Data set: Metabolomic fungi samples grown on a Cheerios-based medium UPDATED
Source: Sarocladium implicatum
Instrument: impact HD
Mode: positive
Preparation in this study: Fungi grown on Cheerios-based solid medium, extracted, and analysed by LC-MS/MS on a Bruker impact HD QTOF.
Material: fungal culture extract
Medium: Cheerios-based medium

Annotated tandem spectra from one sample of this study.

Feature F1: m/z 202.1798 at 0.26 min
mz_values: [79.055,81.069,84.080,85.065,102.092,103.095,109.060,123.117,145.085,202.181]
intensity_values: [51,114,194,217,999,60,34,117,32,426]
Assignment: Fragment formulas: 102.092 C5H12NO+, 85.065 C5H9O+. [M+H]+ of 4-Hydroxy-1-(2-hydroxyethyl)-2,2,6,6-tetramethylpiperidine (C11H23NO2); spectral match. CC1(C)CC(O)CC(C)(C)N1CCO No standard was run, so an isomer is possible.

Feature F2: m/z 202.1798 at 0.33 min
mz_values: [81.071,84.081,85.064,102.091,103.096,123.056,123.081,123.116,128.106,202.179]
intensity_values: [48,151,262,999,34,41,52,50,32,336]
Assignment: Assigned ions: 123.116 C9H15+, 102.091 C5H12NO+, 85.064 C5H9O+, 84.081 C5H10N+. Putatively 4-Hydroxy-1-(2-hydroxyethyl)-2,2,6,6-tetramethylpiperidine (C11H23NO2, [M+H]+): CC1(C)CC(O)CC(C)(C)N1CCO Isomers are not excluded.

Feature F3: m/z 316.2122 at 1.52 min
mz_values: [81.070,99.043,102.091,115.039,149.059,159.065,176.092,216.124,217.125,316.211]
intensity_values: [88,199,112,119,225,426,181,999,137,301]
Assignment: C16H30NO5+; most likely C16H29NO5 as [M+H]+. No structure assigned.
Structure candidates for C16H29NO5 [M+H]+, most likely first: COC(=O)CCC(=O)OCCN1C(C)(C)CC(O)CC1(C)C, p=62%; C=C(CC(=O)OC)OOCCN1C(C)(C)CC(O)CC1(C)C, p=6%; COC(=O)CCC(=O)OCCN1C(C)(C)CCC(O)C1(C)C, p=3%; not listed, p=29%

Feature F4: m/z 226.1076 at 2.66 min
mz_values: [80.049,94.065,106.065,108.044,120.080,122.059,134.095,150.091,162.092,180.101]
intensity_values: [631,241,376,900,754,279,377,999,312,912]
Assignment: Assigned ions: 180.101 C10H14NO2+, 150.091 C9H12NO+. C11H16NO4+; most likely C11H15NO4 as [M+H]+. No structure assigned.

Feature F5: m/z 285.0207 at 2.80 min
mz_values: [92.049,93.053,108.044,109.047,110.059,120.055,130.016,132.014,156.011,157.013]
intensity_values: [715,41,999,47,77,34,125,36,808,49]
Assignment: Neutral formula C10H9ClN4O2S ([M+H]+); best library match Sulfachloropyridazine, SMILES Nc1ccc(S(=O)(=O)Nc2ccc(Cl)nn2)cc1. No standard was run, so an isomer is possible.

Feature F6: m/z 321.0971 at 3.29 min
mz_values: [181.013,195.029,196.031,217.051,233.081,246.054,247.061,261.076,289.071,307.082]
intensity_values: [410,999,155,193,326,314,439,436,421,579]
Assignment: Fragments: 307.082 C15H15O7+, 289.071 C15H13O6+, 261.076 C14H13O5+, 233.081 C13H13O4+, 195.029 C9H7O5+, 181.013 C8H5O5+. Composition C16H17O7+; not identified further.

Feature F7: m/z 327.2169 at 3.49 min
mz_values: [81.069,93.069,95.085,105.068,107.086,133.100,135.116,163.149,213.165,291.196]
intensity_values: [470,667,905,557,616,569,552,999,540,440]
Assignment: Peaks explained: 163.149 C12H19+, 107.086 C8H11+, 95.085 C7H11+, 93.069 C7H9+. C18H31O5+; most likely C18H30O5 as [M+H]+. No structure assigned.
Structure candidates for C18H30O5 [M+H]+, most likely first: CC1C(O)C=C2CCCCC2C1CCC(O)CC(O)CC(=O)O, p=12%; 3,5-dihydroxy-12-(6-methyloxan-2-yl)dodeca-6,9-dienoic acid, CC1CCCC(CCC=CCC=CC(O)CC(O)CC(=O)O)O1, p=5%; not listed, p=83%

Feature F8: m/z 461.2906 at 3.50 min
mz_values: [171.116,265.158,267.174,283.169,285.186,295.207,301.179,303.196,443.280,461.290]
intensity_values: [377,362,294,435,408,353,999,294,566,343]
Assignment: Peaks explained: 443.280 C27H39O5+, 301.179 C19H25O3+. Composition C27H41O6+; not identified further.

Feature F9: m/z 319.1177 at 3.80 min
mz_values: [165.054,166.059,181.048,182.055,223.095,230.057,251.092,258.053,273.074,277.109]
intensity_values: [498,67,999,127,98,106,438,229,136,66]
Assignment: Fragments: 273.074 C15H13O5+, 251.092 C13H15O5+, 181.048 C9H9O4+, 165.054 C9H9O3+. Level 3: C17H18O6 | [M+H]+ | Dechlorogriseofulvin or isomer | COC1=CC(=O)CC(C)C12Oc1cc(OC)cc(OC)c1C2=O

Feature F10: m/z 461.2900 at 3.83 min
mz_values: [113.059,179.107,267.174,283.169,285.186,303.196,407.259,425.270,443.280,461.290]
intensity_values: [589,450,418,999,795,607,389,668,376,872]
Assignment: Fragment formulas: 285.186 C19H25O2+, 283.169 C19H23O2+. Composition C27H41O6+; not identified further.
Structure candidates for C27H40O6 [M+H]+, most likely first: CC1COC2(OC3CC4C5CC(=O)C6CC(O)C(O)CC6(C)C5CCC4(C)C3C2C)C(=O)C1, p=10%; not listed, p=90%

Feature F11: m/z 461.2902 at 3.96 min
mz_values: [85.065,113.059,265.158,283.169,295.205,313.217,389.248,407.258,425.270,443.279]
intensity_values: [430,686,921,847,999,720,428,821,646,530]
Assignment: Peaks explained: 295.205 C21H27O+, 283.169 C19H23O2+. Composition C27H41O6+; not identified further.

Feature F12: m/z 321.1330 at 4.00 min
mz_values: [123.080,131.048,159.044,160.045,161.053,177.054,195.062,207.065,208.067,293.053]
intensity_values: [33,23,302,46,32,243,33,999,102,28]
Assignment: Level 2: mycophenolic acid | C17H20O6 | [M+H]+ | COc1c(C)c2c(c(O)c1CC=C(C)CCC(=O)O)C(=O)OC2 Isomers are not excluded.

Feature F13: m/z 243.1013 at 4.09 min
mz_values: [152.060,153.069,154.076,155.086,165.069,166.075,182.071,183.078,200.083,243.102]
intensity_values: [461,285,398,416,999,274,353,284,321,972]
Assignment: Main product ions: 165.069 C13H9+, 153.069 C12H9+. C15H15O3+; most likely C15H14O3 as [M+H]+. No structure assigned. Class: Kavalactones.
Structure candidates for C15H14O3 [M+H]+, most likely first: Penstyrylpyrone, COc1cc(C=Cc2ccccc2)oc(=O)c1C, p=48%; 5-methoxy-7-[(E)-2-phenylethenyl]-3H-oxepin-2-one, COC1=CCC(=O)OC(C=Cc2ccccc2)=C1, p=5%; not listed, p=47%

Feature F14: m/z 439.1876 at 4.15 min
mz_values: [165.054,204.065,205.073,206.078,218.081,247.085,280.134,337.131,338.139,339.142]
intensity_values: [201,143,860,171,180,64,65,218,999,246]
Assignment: Fragment formulas: 338.139 C20H20NO4+, 337.131 C23H17N2O+, 280.134 C18H18NO2+, 218.081 C12H12NO3+, 204.065 C11H10NO3+, 165.054 C9H9O3+. C24H26N2O6, seen as [M+H]+. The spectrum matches Brasiliamide A, COc1cc(CC(=CNC(C)=O)N(CC(=O)Cc2ccccc2)C(C)=O)cc2c1OCO2 (MSI level 2). Class: Organoheterocyclic compounds / Benzodioxoles.

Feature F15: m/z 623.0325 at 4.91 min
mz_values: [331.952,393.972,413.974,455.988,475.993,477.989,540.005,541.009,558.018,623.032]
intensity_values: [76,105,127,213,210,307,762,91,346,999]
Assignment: Unknown.

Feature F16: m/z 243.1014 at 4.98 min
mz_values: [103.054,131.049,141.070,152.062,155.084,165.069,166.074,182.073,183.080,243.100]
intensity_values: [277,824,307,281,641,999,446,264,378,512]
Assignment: Assigned ions: 183.080 C13H11O+, 165.069 C13H9+, 155.084 C12H11+, 141.070 C11H9+, 131.049 C9H7O+, 103.054 C8H7+. Composition C15H15O3+; not identified further. Class: Kavalactones.

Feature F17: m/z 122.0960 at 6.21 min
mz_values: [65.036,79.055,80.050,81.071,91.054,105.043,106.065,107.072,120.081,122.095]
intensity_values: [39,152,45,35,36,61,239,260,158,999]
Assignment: Fragment formulas: 106.065 C7H8N+, 80.050 C5H6N+, 79.055 C6H7+. Composition C8H12N+; not identified further.

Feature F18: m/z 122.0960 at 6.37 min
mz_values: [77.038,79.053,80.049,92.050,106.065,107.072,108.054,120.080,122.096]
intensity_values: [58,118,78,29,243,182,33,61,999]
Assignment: Peaks explained: 106.065 C7H8N+, 80.049 C5H6N+, 79.053 C6H7+, 77.038 C6H5+. Composition C8H12N+; not identified further. Class: Pyridines and derivatives.

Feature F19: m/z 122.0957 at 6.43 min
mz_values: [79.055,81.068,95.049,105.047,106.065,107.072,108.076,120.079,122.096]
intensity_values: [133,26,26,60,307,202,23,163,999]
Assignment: C8H12N+; most likely C8H11N as [M+H]+. No structure assigned.
Structure candidates for C8H11N [M+H]+, most likely first: 2,4,6-Trimethylpyridine, Cc1cc(C)nc(C)c1, p=21%; 3,5-Xylidine, Cc1cc(C)cc(N)c1, p=4%; 2,3-Xylidine, Cc1cccc(N)c1C, p=3%; 2,4-Dimethylaniline, Cc1ccc(N)c(C)c1, p=3%; not listed, p=69%

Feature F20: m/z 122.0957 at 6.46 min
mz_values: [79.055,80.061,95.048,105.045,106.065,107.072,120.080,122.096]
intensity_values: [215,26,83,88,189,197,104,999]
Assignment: Fragments: 106.065 C7H8N+, 79.055 C6H7+. C8H12N+; most likely C8H11N as [M+H]+. No structure assigned.
Structure candidates for C8H11N [M+H]+, most likely first: 2,4,6-Trimethylpyridine, Cc1cc(C)nc(C)c1, p=38%; 2,3,6-trimethylpyridine, Cc1ccc(C)c(C)n1, p=4%; not listed, p=58%

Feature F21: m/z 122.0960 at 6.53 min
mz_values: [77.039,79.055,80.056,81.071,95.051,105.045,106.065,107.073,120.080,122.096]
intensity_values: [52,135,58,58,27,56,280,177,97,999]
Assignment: Peaks explained: 106.065 C7H8N+, 79.055 C6H7+, 77.039 C6H5+. C8H12N+; most likely C8H11N as [M+H]+. No structure assigned.
Structure candidates for C8H11N [M+H]+, most likely first: 2,4,6-Trimethylpyridine, Cc1cc(C)nc(C)c1, p=21%; 3,5-Xylidine, Cc1cc(C)cc(N)c1, p=4%; 2,3-Xylidine, Cc1cccc(N)c1C, p=3%; 2,4-Dimethylaniline, Cc1ccc(N)c(C)c1, p=3%; not listed, p=69%

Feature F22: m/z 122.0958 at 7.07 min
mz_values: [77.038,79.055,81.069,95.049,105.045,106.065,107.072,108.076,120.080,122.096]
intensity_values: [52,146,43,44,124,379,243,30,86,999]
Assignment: Fragment formulas: 106.065 C7H8N+, 81.069 C6H9+, 79.055 C6H7+, 77.038 C6H5+. Composition C8H12N+; not identified further.

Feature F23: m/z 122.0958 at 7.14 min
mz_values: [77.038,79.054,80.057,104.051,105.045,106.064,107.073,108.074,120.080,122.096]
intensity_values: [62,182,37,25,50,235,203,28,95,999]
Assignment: Main product ions: 106.064 C7H8N+, 79.054 C6H7+, 77.038 C6H5+. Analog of 3,5-Dimethylpyridine (Cc1cncc(C)c1); mass difference +14.0157, +CH2. Ion C8H12N+, neutral C8H11N. Probably one more CH2 (methylated form or homolog); the site is not known. Treat the relationship as a lead only.

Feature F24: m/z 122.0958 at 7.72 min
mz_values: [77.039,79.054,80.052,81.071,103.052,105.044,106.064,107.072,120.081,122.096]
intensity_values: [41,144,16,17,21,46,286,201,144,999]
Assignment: Peaks explained: 106.064 C7H8N+, 79.054 C6H7+, 77.039 C6H5+. Composition C8H12N+; not identified further.

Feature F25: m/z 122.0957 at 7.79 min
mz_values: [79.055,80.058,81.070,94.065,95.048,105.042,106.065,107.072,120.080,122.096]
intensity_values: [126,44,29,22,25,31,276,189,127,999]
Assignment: Fragment formulas: 106.065 C7H8N+, 94.065 C6H8N+, 81.070 C6H9+, 79.055 C6H7+. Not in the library, but it fragments like 3,5-Dimethylpyridine (Cc1cncc(C)c1) offset by +14.0157 = +CH2. Likely C8H11N, observed as [M+H]+. Probably one more CH2 (methylated form or homolog); the site is not known. The scaffold is a hypothesis.

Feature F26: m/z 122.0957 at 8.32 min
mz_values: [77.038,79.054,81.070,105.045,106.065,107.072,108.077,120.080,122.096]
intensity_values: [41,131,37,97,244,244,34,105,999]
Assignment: Peaks explained: 106.065 C7H8N+, 81.070 C6H9+, 79.054 C6H7+, 77.038 C6H5+. Composition C8H12N+; not identified further.

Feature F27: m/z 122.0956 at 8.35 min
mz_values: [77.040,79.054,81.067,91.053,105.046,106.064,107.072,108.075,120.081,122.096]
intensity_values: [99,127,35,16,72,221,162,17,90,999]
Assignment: Fragments: 106.064 C7H8N+, 79.054 C6H7+, 77.040 C6H5+. Composition C8H12N+; not identified further.

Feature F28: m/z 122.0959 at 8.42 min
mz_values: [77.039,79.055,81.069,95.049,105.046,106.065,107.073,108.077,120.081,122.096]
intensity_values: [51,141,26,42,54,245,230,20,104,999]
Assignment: Fragments: 106.065 C7H8N+, 81.069 C6H9+, 79.055 C6H7+, 77.039 C6H5+. Composition C8H12N+; not identified further.

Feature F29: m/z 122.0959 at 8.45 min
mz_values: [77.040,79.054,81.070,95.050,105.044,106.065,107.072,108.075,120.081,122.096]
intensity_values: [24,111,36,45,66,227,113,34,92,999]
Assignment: Fragments: 106.065 C7H8N+, 81.070 C6H9+, 79.054 C6H7+. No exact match. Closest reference: 3,5-Dimethylpyridine, Cc1cncc(C)c1 ([M+H]+ 108.0808), shifted by +14.0157 (+CH2). So [M+H]+ of C8H11N. Most simply one more CH2 (methylated form or homolog), position undetermined. Treat the relationship as a lead only.

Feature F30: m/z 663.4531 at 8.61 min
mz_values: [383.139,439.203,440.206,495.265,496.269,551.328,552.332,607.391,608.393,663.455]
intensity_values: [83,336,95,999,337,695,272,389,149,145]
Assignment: Fragments: 551.328 C34H48O4P+, 495.265 C30H40O4P+. [M+H]+ of Tris(2,4-di-tert-butylphenyl)phosphate (C42H63O4P); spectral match. CC(C)(C)c1ccc(OP(=O)(Oc2ccc(C(C)(C)C)cc2C(C)(C)C)Oc2ccc(C(C)(C)C)cc2C(C)(C)C)c(C(C)(C)C)c1 Stereochemistry is not determined. (Organic acids and derivatives > Organic phosphoric acids and derivatives)

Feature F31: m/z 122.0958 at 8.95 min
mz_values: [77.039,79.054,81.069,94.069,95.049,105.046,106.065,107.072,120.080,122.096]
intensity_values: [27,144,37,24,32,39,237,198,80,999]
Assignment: Fragment formulas: 106.065 C7H8N+, 81.069 C6H9+, 79.054 C6H7+, 77.039 C6H5+. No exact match. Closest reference: 3,5-Dimethylpyridine, Cc1cncc(C)c1 ([M+H]+ 108.0808), shifted by +14.0157 (+CH2). Ion C8H12N+, neutral C8H11N. Likely change: one more CH2 (methylated form or homolog). Treat the relationship as a lead only.

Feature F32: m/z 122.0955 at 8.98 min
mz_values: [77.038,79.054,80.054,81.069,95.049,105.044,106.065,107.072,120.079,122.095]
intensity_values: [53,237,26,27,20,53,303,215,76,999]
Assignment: Main product ions: 106.065 C7H8N+, 79.054 C6H7+. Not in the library, but it fragments like 3,5-Dimethylpyridine (Cc1cncc(C)c1) offset by +14.0157 = +CH2. So [M+H]+ of C8H11N. Reads as one more CH2 (methylated form or homolog). The link is tentative.

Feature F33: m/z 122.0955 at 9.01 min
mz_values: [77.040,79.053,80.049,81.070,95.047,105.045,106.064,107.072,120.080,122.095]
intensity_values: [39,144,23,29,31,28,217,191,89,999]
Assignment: Peaks explained: 106.064 C7H8N+, 81.070 C6H9+, 80.049 C5H6N+, 79.053 C6H7+. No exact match. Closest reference: 3,5-Dimethylpyridine, Cc1cncc(C)c1 ([M+H]+ 108.0808), shifted by +14.0157 (+CH2). That gives C8H11N ([M+H]+). Suggests one more CH2 (methylated form or homolog). Treat the relationship as a lead only.

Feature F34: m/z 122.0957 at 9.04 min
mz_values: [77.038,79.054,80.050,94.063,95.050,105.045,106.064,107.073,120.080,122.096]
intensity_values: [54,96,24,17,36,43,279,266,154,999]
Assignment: Fragment formulas: 106.064 C7H8N+, 80.050 C5H6N+, 79.054 C6H7+, 77.038 C6H5+. Composition C8H12N+; not identified further.

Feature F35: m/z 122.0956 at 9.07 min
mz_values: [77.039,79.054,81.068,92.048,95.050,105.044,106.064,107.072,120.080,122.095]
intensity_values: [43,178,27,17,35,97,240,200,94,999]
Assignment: Fragments: 106.064 C7H8N+, 79.054 C6H7+, 77.039 C6H5+. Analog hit: 3,5-Dimethylpyridine | Cc1cncc(C)c1 | [M+H]+ | delta +14.0157 | +CH2. Formula C8H11N, [M+H]+. Reads as one more CH2 (methylated form or homolog). The formula is firmer than the structure.

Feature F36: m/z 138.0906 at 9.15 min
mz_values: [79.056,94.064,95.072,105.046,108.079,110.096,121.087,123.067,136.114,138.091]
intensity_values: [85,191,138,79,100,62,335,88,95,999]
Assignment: Assigned ions: 110.096 C7H12N+, 94.064 C6H8N+. C8H12NO+; most likely C8H11NO as [M+H]+. No structure assigned.
